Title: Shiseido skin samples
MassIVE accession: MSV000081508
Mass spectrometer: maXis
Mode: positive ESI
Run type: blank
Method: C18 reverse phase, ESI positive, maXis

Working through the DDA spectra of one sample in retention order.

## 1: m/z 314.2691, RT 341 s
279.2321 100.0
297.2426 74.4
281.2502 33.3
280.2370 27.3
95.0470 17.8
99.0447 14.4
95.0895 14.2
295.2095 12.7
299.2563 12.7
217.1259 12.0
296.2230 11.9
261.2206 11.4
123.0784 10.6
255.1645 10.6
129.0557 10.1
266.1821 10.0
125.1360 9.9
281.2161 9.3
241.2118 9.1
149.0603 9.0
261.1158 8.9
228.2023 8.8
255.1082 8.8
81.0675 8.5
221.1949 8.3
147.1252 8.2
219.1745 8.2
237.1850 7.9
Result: The ion is C18H36NO3+. Estimated probability 0.93.
Fragment ions: 297.2426 = C18H33O3+ | 279.2321 = C18H31O2+ | 261.2206 = C18H29O+ | 237.1850 = C15H25O2+ | 219.1745 = C15H23O+ | 129.0557 = C6H9O3+ | 99.0447 = C5H7O2+

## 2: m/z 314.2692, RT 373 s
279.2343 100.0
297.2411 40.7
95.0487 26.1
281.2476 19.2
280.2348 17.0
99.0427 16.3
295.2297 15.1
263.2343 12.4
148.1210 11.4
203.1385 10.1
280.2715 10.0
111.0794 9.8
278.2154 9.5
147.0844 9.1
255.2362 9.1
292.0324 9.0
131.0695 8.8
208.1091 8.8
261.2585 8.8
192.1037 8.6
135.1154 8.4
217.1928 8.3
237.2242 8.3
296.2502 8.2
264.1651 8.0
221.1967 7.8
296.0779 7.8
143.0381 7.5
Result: The ion is C18H36NO3+. Estimated probability 0.96.
Possible structures for C18H32O3 [M+NH4]+ (probability): 3-oxo-2-pentyl-cyclopentaneoctanoic acid, CCCCCC1C(=O)CCC1CCCCCCCC(=O)O, p=0.20 | Rhizobialide, CCCCCCC(=O)CCCCCCCC1CCC(=O)O1, p=0.05 | something else, p=0.75
Fragment ions: 297.2411 = C18H33O3+ | 279.2343 = C18H31O2+ | 237.2242 = C16H29O+ | 217.1928 = C16H25+ | 135.1154 = C10H15+ | 131.0695 = C6H11O3+ | 111.0794 = C7H11O+ | 99.0427 = C5H7O2+ | 95.0487 = C6H7O+

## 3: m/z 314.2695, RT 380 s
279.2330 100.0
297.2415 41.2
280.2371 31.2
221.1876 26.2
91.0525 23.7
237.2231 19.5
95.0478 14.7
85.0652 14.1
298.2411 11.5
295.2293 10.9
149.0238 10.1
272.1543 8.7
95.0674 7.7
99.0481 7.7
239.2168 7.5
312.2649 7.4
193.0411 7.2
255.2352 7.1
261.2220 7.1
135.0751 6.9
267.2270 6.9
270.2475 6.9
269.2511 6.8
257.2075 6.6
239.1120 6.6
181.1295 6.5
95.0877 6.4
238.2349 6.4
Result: The ion is C18H36NO3+. Estimated probability 0.97.
Possible structures for C18H32O3 [M+NH4]+ (probability): 3-oxo-2-pentyl-cyclopentaneoctanoic acid, CCCCCC1C(=O)CCC1CCCCCCCC(=O)O, p=0.29 | Rhizobialide, CCCCCCC(=O)CCCCCCCC1CCC(=O)O1, p=0.06 | something else, p=0.65
Fragment ions: 298.2411 = C17H32NO3+ | 297.2415 = C18H33O3+ | 279.2330 = C18H31O2+ | 261.2220 = C18H29O+ | 237.2231 = C16H29O+ | 221.1876 = C15H25O+ | 95.0478 = C6H7O+ | 91.0525 = C7H7+ | 85.0652 = C5H9O+

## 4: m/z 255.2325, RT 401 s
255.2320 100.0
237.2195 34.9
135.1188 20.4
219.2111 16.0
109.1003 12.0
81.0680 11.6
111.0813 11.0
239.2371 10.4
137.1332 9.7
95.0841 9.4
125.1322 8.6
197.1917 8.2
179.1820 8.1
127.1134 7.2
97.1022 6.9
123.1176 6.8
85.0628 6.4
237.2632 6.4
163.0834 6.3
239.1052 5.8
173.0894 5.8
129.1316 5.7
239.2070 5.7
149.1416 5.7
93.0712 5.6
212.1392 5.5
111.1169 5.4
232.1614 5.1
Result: The ion is C16H31O2+. Estimated probability 0.97.
Fragment ions: 255.2320 = precursor | 237.2195 = C16H29O+ | 219.2111 = C16H27+ | 197.1917 = C13H25O+ | 137.1332 = C10H17+ | 135.1188 = C10H15+ | 127.1134 = C8H15O+ | 125.1322 = C9H17+ | 123.1176 = C9H15+ | 111.1169 = C8H15+ | 111.0813 = C7H11O+ | 109.1003 = C8H13+ | 97.1022 = C7H13+ | 95.0841 = C7H11+ | 93.0712 = C7H9+ | 81.0680 = C6H9+

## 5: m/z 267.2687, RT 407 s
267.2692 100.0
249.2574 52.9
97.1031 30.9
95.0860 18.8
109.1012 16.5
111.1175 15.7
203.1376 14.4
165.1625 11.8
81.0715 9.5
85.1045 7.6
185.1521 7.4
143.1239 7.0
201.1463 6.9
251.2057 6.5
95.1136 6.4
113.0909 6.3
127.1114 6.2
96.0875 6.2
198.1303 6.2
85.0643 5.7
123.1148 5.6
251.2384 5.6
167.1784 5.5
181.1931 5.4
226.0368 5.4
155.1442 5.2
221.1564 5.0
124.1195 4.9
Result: The ion is C18H35O+. Estimated probability 0.99.
Fragment ions: 267.2692 = precursor | 251.2384 = C17H31O+ | 249.2574 = C18H33+ | 167.1784 = C12H23+ | 165.1625 = C12H21+ | 155.1442 = C10H19O+ | 127.1114 = C8H15O+ | 111.1175 = C8H15+ | 109.1012 = C8H13+ | 97.1031 = C7H13+ | 95.0860 = C7H11+ | 85.0643 = C5H9O+ | 81.0715 = C6H9+

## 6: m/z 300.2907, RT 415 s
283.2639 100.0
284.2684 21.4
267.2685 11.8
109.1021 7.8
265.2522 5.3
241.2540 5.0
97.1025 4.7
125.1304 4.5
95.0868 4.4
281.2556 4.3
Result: The ion is C18H38NO2+. Estimated probability 0.99.
Fragment ions: 283.2639 = C18H35O2+ | 265.2522 = C18H33O+ | 241.2540 = C16H33O+ | 109.1021 = C8H13+ | 97.1025 = C7H13+ | 95.0868 = C7H11+

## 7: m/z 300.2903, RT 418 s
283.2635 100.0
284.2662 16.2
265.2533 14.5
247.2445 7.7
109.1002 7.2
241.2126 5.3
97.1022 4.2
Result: The ion is C18H38NO2+. Estimated probability 0.96.
Fragment ions: 283.2635 = C18H35O2+ | 265.2533 = C18H33O+ | 247.2445 = C18H31+ | 109.1002 = C8H13+ | 97.1022 = C7H13+

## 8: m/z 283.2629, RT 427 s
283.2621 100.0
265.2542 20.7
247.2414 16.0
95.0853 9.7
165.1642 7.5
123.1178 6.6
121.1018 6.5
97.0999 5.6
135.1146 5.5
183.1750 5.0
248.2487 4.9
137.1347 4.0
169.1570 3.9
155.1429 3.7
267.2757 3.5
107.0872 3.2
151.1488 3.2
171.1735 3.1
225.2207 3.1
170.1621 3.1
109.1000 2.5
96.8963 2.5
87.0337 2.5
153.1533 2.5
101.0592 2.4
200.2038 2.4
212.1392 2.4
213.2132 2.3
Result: The ion is C18H35O2+. Estimated probability 1.00.
Fragment ions: 283.2621 = precursor | 265.2542 = C18H33O+ | 247.2414 = C18H31+ | 225.2207 = C15H29O+ | 183.1750 = C12H23O+ | 171.1735 = C11H23O+ | 169.1570 = C11H21O+ | 165.1642 = C12H21+ | 155.1429 = C10H19O+ | 151.1488 = C11H19+ | 123.1178 = C9H15+ | 121.1018 = C9H13+ | 109.1000 = C8H13+ | 107.0872 = C8H11+ | 101.0592 = C5H9O2+ | 97.0999 = C7H13+ | 95.0853 = C7H11+

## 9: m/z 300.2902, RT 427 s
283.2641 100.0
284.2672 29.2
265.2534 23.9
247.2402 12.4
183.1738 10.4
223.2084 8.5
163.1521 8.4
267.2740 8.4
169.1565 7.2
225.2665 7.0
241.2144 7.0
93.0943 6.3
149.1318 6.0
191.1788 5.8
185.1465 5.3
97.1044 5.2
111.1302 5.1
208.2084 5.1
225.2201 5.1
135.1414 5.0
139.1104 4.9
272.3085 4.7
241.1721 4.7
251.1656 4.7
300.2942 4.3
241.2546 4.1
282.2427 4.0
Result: The ion is C18H38NO2+. Estimated probability 0.98.
Fragment ions: 283.2641 = C18H35O2+ | 265.2534 = C18H33O+ | 247.2402 = C18H31+ | 241.2546 = C16H33O+ | 241.2144 = C15H29O2+ | 225.2201 = C15H29O+ | 223.2084 = C15H27O+ | 183.1738 = C12H23O+ | 149.1318 = C11H17+ | 139.1104 = C9H15O+

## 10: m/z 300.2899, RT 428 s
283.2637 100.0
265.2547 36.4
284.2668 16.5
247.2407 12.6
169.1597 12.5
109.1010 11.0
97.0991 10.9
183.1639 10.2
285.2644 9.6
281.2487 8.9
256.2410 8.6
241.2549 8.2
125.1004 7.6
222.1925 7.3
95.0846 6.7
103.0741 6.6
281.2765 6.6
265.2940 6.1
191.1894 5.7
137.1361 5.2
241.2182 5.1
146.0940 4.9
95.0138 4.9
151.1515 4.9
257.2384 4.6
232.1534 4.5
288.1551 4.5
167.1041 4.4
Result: The ion is C18H38NO2+. Estimated probability 0.98.
Fragment ions: 283.2637 = C18H35O2+ | 265.2547 = C18H33O+ | 247.2407 = C18H31+ | 241.2549 = C16H33O+ | 241.2182 = C15H29O2+ | 169.1597 = C11H21O+ | 109.1010 = C8H13+ | 103.0741 = C5H11O2+ | 95.0846 = C7H11+

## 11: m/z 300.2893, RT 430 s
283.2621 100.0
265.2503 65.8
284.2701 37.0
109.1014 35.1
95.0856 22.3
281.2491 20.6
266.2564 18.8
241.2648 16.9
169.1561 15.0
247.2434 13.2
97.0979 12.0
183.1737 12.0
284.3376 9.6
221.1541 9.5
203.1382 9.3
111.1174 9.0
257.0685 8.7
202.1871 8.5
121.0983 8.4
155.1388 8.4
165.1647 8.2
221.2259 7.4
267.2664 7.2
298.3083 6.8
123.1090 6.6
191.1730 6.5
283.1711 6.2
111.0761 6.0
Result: The ion is C18H38NO2+. Estimated probability 1.00.
Fragment ions: 283.2621 = C18H35O2+ | 265.2503 = C18H33O+ | 247.2434 = C18H31+ | 221.2259 = C16H29+ | 183.1737 = C12H23O+ | 111.1174 = C8H15+ | 109.1014 = C8H13+ | 95.0856 = C7H11+

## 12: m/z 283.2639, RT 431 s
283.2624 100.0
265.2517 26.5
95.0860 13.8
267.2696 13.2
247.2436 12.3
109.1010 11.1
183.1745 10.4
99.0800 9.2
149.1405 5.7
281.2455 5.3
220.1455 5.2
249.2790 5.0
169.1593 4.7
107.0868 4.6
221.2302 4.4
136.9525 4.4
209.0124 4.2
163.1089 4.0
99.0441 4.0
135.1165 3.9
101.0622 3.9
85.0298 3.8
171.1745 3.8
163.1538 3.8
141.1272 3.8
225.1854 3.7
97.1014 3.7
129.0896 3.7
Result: The ion is C18H35O2+. Estimated probability 0.98.
Fragment ions: 283.2624 = precursor | 265.2517 = C18H33O+ | 247.2436 = C18H31+ | 225.1854 = C14H25O2+ | 183.1745 = C12H23O+ | 171.1745 = C11H23O+ | 169.1593 = C11H21O+ | 141.1272 = C9H17O+ | 135.1165 = C10H15+ | 129.0896 = C7H13O2+ | 109.1010 = C8H13+ | 107.0868 = C8H11+ | 99.0800 = C6H11O+ | 99.0441 = C5H7O2+ | 97.1014 = C7H13+ | 95.0860 = C7H11+ | 85.0298 = C4H5O2+
